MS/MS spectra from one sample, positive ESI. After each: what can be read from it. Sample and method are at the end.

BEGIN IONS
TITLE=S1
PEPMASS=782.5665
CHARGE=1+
95.086 17
109.102 13
146.982 999 C2H5NaO4P+
184.074 42
239.238 16
265.254 27
441.240 39
467.255 47 C23H41NaO6P+
478.332 13
504.347 12
577.522 530 C37H69O4+
599.504 797
723.497 241 C39H73NaO8P+ (C3H9N lost)
782.571 86 C42H82NNaO8P+ (precursor)
END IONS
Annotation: [M+Na]+ of PC 34:1, C42H82NO8P. tR 20.8 min.

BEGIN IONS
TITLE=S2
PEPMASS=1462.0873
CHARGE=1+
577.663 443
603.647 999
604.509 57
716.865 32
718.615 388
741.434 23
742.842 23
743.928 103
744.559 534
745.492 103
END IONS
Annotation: Not annotated. tR 21.3 min.

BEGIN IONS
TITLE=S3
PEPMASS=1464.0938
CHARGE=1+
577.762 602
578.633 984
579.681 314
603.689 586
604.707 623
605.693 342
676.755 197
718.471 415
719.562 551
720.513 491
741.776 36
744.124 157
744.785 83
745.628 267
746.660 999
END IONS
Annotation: No confident match or formula. tR 21.4 min.

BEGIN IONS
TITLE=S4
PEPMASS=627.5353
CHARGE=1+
91.054 288 C7H7+
93.070 199 C7H9+
95.086 491 C7H11+
97.101 180 C7H13+
105.070 267 C8H9+
107.086 117 C8H11+
109.101 296 C8H13+
117.070 123 C9H9+
119.086 386 C9H11+
121.102 132 C9H13+
123.117 145 C9H15+
131.086 144 C10H11+
133.102 281 C10H13+
147.117 127 C11H15+
203.180 233 C15H23+
341.306 999 C21H41O3+
395.317 117 C24H43O4+
627.538 165 C41H71O4+ (precursor)
END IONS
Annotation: Likely formula C41H72O5 ([M+H-H2O]+, ion C41H71O4+). Likely class: Glycerolipids. tR 21.5 min.

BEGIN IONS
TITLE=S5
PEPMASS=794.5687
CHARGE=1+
91.054 44 C7H7+
93.070 41 C7H9+
95.086 85 C7H11+
97.101 31
105.070 41 C8H9+
107.086 31
109.101 57 C8H13+
117.070 36
119.086 54 C9H11+
121.102 38
131.086 52 C10H11+
133.102 38
145.102 34
184.074 432 C5H15NO4P+
341.306 50 C21H41O3+
356.296 42 C24H38NO+
367.322 128 C23H43O3+
653.553 999 C43H73O4+
END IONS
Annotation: The ion is C45H81NO8P+. Likely class: Glycerophospholipids. tR 21.5 min.

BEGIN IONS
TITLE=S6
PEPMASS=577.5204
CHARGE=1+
93.070 53 C7H9+
95.086 306 C7H11+
97.101 237 C7H13+
107.086 53 C8H11+
109.101 232 C8H13+
111.081 103 C7H11O+
111.117 127 C8H15+
121.102 305 C9H13+
123.117 153 C9H15+
125.133 38 C9H17+
135.117 282 C10H15+
137.133 104 C10H17+
149.133 94 C11H17+
219.211 167 C16H27+
237.222 62 C16H29O+
267.269 57 C18H35O+
341.306 317 C21H41O3+
577.521 999 C37H69O4+ (precursor)
END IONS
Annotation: The ion is C37H69O4+. Likely class: Glycerolipids. tR 21.7 min.

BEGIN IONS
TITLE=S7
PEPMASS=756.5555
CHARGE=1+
93.070 78 C7H9+
95.086 110 C7H11+
97.101 30
107.086 67 C8H11+
109.102 93 C8H13+
119.086 29
121.102 83 C9H13+
123.117 50 C9H15+
131.086 39
135.117 55 C10H15+
191.180 99 C14H23+
257.227 48 C19H29+
267.269 46 C18H35O+
318.281 67 C21H36NO+
327.291 178 C20H39O3+
341.306 819 C21H41O3+
395.318 54 C24H43O4+
615.537 999 C40H71O4+
END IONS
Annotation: Lipid: PE 37:3 (C42H78NO8P, [M+H]+). tR 21.9 min.

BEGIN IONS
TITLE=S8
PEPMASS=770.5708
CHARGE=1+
93.070 74 C7H9+
95.086 114 C7H11+
97.101 45 C7H13+
107.086 64 C8H11+
109.101 80 C8H13+
121.102 89 C9H13+
123.117 58 C9H15+
131.086 32
135.117 59 C10H15+
205.196 105 C15H25+
267.269 58 C18H35O+
271.243 84 C20H31+
310.312 31
332.296 88 C22H38NO+
341.306 999 C21H41O3+
363.291 35
395.317 65 C24H43O4+
629.553 937 C41H73O4+
END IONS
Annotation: Lipid: PE 38:3 (C43H80NO8P, [M+H]+). tR 22.4 min.

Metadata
Species: Homo sapiens
Acquired on: LTQ Orbitrap Velos
Run details: material: cultured cells (lipid extract); strain: Huh7 cell line; time: 72 h; dose: 5 uM; method: positive ion mode lipidomics, LC-MS/MS
Dataset: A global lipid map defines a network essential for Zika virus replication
Tags: lipidomics, Zika virus
MassIVE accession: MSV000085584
